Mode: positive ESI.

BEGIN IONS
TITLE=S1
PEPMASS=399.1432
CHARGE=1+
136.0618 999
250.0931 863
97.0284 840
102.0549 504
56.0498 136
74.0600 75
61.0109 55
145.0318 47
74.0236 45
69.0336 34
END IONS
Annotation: Level 2: S-adenosyl-L-methionine | C15H22N6O5S | [M+H]+ | C[S+](CCC(N)C(=O)[O-])CC1OC(n2cnc3c(N)ncnc32)C(O)C1O Stereochemistry is not determined. (Nucleosides, nucleotides, and analogues > 5-deoxyribonucleosides). Retention time: 22.1 min.
Peak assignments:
- 250.0931: C10H12N5O3+
- 145.0318: C6H9O2S+
- 136.0618: C5H6N5+ protonated adenine
- 102.0549: C4H8NO2+
- 97.0284: C5H5O2+
- 74.0600: C3H8NO+
- 74.0236: C2H4NO2+
- 69.0336: C4H5O+
- 61.0109: C2H5S+
- 56.0498: C3H6N+

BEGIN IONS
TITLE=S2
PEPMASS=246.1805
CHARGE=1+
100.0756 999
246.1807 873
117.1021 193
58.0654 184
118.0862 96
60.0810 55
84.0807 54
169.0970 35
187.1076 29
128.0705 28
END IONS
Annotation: Likely formula C11H24N3O3 ([M]+, ion C11H24N3O3+). Class: Carboxylic acids and derivatives. Confidence 0.71. Retention time: 22.1 min.
Peak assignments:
- 246.1807: precursor
- 118.0862: C5H12NO2+
- 117.1021: C5H13N2O+
- 100.0756: C5H10NO+
- 84.0807: C5H10N+
- 60.0810: C3H10N+
- 58.0654: C3H8N+
Possible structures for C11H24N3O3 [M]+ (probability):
- C[N+](C)(C)CC(=O)NCCCCC(N)C(=O)O (22%)
- C[N+](C)(C)CC(=O)NC(CCCCN)C(=O)O (in silico) (12%)
- none of these (66%)

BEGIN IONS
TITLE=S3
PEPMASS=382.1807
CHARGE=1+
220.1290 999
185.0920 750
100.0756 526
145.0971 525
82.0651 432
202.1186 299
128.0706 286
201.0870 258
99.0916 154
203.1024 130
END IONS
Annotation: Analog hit: Galactosylhydroxylysine | NCCCCC(C(=O)O)N(O)C1OC(CO)C(O)C(O)C1O | [M+H]+ | delta +57.0215 | +C2H3NO. So [M+H]+ of C14H27N3O9. The link is tentative. Retention time: 21.8 min.
Peak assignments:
- 220.1290: C8H18N3O4+
- 203.1024: C8H15N2O4+
- 202.1186: C8H16N3O3+
- 201.0870: C8H13N2O4+
- 185.0920: C8H13N2O3+
- 145.0971: C6H13N2O2+
- 128.0706: C6H10NO2+
- 100.0756: C5H10NO+

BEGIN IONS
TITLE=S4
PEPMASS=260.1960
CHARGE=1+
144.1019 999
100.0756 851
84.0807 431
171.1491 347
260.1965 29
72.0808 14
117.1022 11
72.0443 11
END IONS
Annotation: Likely formula C12H25N3O3 ([M+H]+, ion C12H26N3O3+). Class: Carboxylic acids and derivatives. Confidence 0.99. Retention time: 22.1 min.
Peak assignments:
- 260.1965: precursor
- 171.1491: C9H19N2O+ loss of C3H7NO2
- 144.1019: C7H14NO2+
- 100.0756: C5H10NO+
- 84.0807: C5H10N+
Possible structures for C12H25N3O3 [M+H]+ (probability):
- CC(=O)NCCCNCCCCNCCC(=O)O (in silico) (22%)
- none of these (78%)

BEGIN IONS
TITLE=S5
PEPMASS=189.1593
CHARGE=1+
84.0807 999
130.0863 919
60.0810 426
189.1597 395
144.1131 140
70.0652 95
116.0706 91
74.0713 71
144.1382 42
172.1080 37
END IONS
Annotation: The ion is C9H21N2O2+. Class: Carboxylic acids and derivatives. Confidence 1.00. Retention time: 22.4 min.
Peak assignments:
- 189.1597: precursor
- 144.1382: C8H18NO+ loss of CH3NO
- 130.0863: C6H12NO2+ loss of C3H9N
- 116.0706: C5H10NO2+ loss of C4H11N
- 84.0807: C5H10N+
- 70.0652: C4H8N+
- 60.0810: C3H10N+

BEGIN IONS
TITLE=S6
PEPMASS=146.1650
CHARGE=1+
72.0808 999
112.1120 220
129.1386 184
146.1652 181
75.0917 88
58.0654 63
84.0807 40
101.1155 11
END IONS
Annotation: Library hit: spermidine; C7H19N3; [M+H]+; NCCCCNCCCN. Belongs to Organonitrogen compounds. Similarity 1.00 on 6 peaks. Retention time: 22.0 min.
Peak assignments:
- 146.1652: precursor
- 129.1386: C7H17N2+ loss of NH3
- 75.0917: C3H11N2+ loss of C4H9N
- 72.0808: C4H10N+ loss of C3H10N2
- 58.0654: C3H8N+ loss of C4H12N2

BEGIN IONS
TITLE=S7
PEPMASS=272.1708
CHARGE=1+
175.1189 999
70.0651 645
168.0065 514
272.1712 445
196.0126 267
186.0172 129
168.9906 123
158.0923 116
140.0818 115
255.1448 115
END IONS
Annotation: Likely formula C11H21N5O3 ([M+H]+, ion C11H22N5O3+). Class: Carboxylic acids and derivatives. Confidence 1.00. Retention time: 22.0 min.
Peak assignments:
- 272.1712: precursor
- 255.1448: C11H19N4O3+ loss of NH3
- 175.1189: C6H15N4O2+ loss of C5H7NO
- 158.0923: C6H12N3O2+
- 140.0818: C6H10N3O+
- 70.0651: C4H8N+
Possible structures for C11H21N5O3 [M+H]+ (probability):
- NC(N)=NCCCC(N)C(=O)N1CCCC1C(=O)O (19%)
- Prolylarginine, N=C(N)NCCCC(NC(=O)C1CCCN1)C(=O)O (13%)
- none of these (68%)

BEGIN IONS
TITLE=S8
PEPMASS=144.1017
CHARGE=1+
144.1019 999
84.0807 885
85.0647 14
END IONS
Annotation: The ion is C7H14NO2+. Confidence 0.96. Retention time: 22.4 min.
Peak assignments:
- 144.1019: precursor
- 84.0807: C5H10N+ loss of C2H4O2

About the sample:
Source: Mus musculus
MS platform: Thermo Exactive Plus Orbitrap
Method: HILIC, positive mode
Treatment: cystine starvation
Material: bone marrow-derived macrophages
Time: 9 h
Genotype: wild type
Sample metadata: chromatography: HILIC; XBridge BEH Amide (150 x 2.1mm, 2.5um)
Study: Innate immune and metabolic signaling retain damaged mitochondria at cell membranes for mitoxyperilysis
